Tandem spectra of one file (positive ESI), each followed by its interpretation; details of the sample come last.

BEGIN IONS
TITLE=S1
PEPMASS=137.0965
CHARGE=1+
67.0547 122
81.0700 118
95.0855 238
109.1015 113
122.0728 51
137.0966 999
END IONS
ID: Fragment formulas: 95.0855 C7H11+, 67.0547 C5H7+. Ion formula C9H13O+; adduct and structure open. tR 256 s.
Candidates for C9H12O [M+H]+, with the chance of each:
- 4-Ethyl-2-methylphenol, CCc1ccc(O)c(C)c1 (0.05)
- 2-Ethyl-6-methylphenol, CCc1cccc(C)c1O (0.04)
- Cc1ccc(C(C)O)cc1 (0.04)
- 2-Ethyl-4-methylphenol, CCc1cc(C)ccc1O (0.03)
- something else (0.84)

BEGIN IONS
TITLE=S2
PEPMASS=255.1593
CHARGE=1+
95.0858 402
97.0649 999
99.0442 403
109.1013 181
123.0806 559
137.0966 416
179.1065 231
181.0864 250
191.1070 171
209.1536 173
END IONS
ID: Ion formula C14H23O4+; adduct and structure open. tR 257 s.

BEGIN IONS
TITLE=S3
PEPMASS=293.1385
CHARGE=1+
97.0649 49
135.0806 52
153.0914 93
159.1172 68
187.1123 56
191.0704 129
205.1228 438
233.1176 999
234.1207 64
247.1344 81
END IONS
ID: Peaks explained: 233.1176 C14H17O3+, 205.1228 C13H17O2+. Ion formula C16H21O5+; adduct and structure open. tR 259 s.

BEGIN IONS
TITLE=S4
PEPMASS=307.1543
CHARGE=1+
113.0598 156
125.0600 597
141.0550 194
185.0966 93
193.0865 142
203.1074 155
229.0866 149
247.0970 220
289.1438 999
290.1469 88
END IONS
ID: C17H23O5+; most likely C17H22O5 as [M+H]+. No structure assigned. tR 259 s.

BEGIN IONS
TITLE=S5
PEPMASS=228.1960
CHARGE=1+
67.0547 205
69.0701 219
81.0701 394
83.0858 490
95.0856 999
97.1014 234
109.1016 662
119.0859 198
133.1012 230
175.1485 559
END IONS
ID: Ion formula C13H26NO2+; adduct and structure open. Class: Fatty Acyls. tR 260 s.

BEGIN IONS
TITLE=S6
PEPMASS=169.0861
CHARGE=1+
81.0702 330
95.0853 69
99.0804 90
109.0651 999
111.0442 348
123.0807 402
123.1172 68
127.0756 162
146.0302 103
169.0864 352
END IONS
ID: Fragment formulas: 111.0442 C6H7O2+, 109.0651 C7H9O+. Ion formula C9H13O3+; adduct and structure open. tR 261 s.

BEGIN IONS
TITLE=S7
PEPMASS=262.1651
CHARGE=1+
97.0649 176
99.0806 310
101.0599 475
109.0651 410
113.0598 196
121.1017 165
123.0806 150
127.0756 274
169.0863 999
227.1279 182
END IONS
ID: Peaks explained: 169.0863 C9H13O3+, 109.0651 C7H9O+, 101.0599 C5H9O2+, 99.0806 C6H11O+. C12H24NO5+; most likely C12H20O5 as [M+NH4]+. No structure assigned. tR 263 s.

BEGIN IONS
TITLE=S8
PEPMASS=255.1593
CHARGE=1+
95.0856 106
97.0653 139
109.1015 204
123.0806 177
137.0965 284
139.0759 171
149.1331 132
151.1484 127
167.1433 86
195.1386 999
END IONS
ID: Assigned ions: 195.1386 C12H19O2+, 139.0759 C8H11O2+, 137.0965 C9H13O+, 109.1015 C8H13+. Ion formula C14H23O4+; adduct and structure open. tR 263 s.

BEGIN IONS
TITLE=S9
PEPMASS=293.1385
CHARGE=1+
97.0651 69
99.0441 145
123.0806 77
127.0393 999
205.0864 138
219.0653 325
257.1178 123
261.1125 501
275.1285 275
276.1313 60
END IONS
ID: Ion formula probably C16H21O5+. tR 264 s.

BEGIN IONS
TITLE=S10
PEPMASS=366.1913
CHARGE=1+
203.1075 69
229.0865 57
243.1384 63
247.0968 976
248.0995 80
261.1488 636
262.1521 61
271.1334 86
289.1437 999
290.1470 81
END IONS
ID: Fragment formulas: 289.1437 C17H21O4+, 271.1334 C17H19O3+, 261.1488 C16H21O3+, 247.0968 C14H15O4+. C19H28NO6+; most likely C19H24O6 as [M+NH4]+. No structure assigned. tR 264 s.

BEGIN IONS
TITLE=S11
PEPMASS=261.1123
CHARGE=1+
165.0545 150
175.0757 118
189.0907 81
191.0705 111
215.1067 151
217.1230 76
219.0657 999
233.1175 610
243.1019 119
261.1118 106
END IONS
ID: Fragment formulas: 243.1019 C15H15O3+, 233.1175 C14H17O3+, 219.0657 C12H11O4+, 215.1067 C14H15O2+, 175.0757 C11H11O2+, 165.0545 C9H9O3+. Ion formula C15H17O4+; adduct and structure open. tR 266 s.

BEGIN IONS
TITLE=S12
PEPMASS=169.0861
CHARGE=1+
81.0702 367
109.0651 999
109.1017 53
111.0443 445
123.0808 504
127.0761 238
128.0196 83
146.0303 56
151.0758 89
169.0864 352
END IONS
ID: Fragments: 151.0758 C9H11O2+, 127.0761 C7H11O2+, 111.0443 C6H7O2+, 109.0651 C7H9O+, 81.0702 C6H9+. Ion formula C9H13O3+; adduct and structure open. tR 267 s.

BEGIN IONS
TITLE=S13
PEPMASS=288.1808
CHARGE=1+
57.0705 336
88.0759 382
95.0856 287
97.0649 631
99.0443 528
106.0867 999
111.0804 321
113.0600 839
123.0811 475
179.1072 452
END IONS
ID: Ion formula C14H26NO5+; adduct and structure open. tR 268 s.

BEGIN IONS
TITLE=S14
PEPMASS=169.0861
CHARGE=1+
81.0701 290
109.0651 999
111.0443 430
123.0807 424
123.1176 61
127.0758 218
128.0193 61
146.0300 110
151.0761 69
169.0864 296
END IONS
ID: Fragments: 111.0443 C6H7O2+, 109.0651 C7H9O+, 81.0701 C6H9+. Ion formula C9H13O3+; adduct and structure open. tR 273 s.

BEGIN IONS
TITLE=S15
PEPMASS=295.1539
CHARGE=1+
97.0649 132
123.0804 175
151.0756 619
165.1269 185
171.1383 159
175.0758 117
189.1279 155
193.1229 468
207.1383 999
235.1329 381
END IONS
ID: C16H23O5+; most likely C16H22O5 as [M+H]+. No structure assigned. tR 274 s.

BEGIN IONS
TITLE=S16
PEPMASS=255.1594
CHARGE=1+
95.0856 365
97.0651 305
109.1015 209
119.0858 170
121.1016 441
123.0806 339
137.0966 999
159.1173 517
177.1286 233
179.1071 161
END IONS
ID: Ion formula C14H23O4+; adduct and structure open. tR 277 s.

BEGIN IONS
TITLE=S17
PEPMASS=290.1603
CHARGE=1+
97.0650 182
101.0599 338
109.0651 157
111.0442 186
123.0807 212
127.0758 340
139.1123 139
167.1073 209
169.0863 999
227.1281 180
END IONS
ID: C13H24NO6+; most likely C13H20O6 as [M+NH4]+. No structure assigned. tR 278 s.

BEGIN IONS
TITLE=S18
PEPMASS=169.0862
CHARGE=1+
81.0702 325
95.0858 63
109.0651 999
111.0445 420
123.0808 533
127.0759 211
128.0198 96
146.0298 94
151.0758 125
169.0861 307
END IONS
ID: Ion formula C9H13O3+; adduct and structure open. tR 279 s.

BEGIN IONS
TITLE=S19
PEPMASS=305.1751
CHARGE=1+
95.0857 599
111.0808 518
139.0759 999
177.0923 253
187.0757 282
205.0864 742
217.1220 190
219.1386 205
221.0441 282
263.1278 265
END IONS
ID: Main product ions: 205.0864 C12H13O3+, 139.0759 C8H11O2+, 95.0857 C7H11+. Ion formula C18H25O4+; adduct and structure open. tR 279 s.

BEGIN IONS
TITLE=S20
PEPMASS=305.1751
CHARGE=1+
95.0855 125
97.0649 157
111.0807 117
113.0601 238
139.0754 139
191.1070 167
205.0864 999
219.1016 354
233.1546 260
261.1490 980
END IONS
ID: Fragments: 261.1490 C16H21O3+, 233.1546 C15H21O2+, 219.1016 C13H15O3+, 205.0864 C12H13O3+. Ion formula C18H25O4+; adduct and structure open. tR 280 s.

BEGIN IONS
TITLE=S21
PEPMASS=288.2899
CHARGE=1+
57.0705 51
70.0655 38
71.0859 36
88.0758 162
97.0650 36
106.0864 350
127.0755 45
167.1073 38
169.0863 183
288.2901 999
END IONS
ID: Ion formula C17H38NO2+; adduct and structure open. tR 280 s.

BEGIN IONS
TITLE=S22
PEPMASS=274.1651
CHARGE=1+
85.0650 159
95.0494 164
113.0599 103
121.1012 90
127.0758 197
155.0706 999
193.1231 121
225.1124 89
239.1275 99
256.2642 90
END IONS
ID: C13H24NO5+; most likely C13H20O5 as [M+NH4]+. No structure assigned. tR 280 s.

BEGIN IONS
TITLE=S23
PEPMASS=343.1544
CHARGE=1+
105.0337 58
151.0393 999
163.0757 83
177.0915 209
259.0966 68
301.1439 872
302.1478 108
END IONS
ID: Peaks explained: 301.1439 C18H21O4+, 177.0915 C11H13O2+, 151.0393 C8H7O3+. Ion formula C20H23O5+; adduct and structure open. Class: Benzene and substituted derivatives. tR 282 s.

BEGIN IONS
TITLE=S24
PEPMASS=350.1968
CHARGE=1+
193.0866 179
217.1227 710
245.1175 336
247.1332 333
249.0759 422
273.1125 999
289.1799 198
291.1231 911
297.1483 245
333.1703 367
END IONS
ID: C19H28NO5+; most likely C19H24O5 as [M+NH4]+. No structure assigned. tR 284 s.

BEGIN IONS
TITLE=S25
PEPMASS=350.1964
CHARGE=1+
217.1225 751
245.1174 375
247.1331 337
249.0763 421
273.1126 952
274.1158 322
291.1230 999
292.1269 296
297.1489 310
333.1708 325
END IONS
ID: Peaks explained: 291.1230 C16H19O5+, 273.1126 C16H17O4+. C19H28NO5+; most likely C19H24O5 as [M+NH4]+. No structure assigned. tR 285 s.

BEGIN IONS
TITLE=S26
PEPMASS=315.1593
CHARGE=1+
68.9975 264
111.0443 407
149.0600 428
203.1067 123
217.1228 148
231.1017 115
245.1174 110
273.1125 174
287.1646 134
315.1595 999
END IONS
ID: Fragment formulas: 287.1646 C18H23O3+, 273.1125 C16H17O4+, 217.1228 C14H17O2+, 149.0600 C9H9O2+, 111.0443 C6H7O2+, 68.9975 C3HO2+. Ion formula C19H23O4+; adduct and structure open. tR 285 s.

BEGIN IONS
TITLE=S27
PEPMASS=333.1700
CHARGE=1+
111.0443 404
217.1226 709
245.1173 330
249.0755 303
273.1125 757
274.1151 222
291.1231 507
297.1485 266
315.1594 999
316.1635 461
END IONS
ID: Ion formula C19H25O5+; adduct and structure open. tR 285 s.

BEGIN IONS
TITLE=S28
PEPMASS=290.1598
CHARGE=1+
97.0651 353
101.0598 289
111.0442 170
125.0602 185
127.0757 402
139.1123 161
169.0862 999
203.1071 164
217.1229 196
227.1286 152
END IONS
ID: C13H24NO6+; most likely C13H20O6 as [M+NH4]+. No structure assigned. tR 288 s.

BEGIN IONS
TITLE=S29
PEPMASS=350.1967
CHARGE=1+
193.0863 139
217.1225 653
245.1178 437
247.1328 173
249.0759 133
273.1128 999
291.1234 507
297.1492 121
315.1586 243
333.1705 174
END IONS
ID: Ion formula C19H28NO5+; adduct and structure open. tR 289 s.

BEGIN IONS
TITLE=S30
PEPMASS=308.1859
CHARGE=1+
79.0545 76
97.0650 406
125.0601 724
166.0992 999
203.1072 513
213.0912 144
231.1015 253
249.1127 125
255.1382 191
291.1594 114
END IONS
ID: Ion formula C17H26NO4+; adduct and structure open. tR 289 s.

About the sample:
Species: Homo sapiens
Instrument: Q Exactive
Method: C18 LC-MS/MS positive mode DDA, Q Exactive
Material: tooth crown (enamel and dentin)
Treatment: peroxymonosulfate bleaching
Data set: phase 3 300 human teeth samples
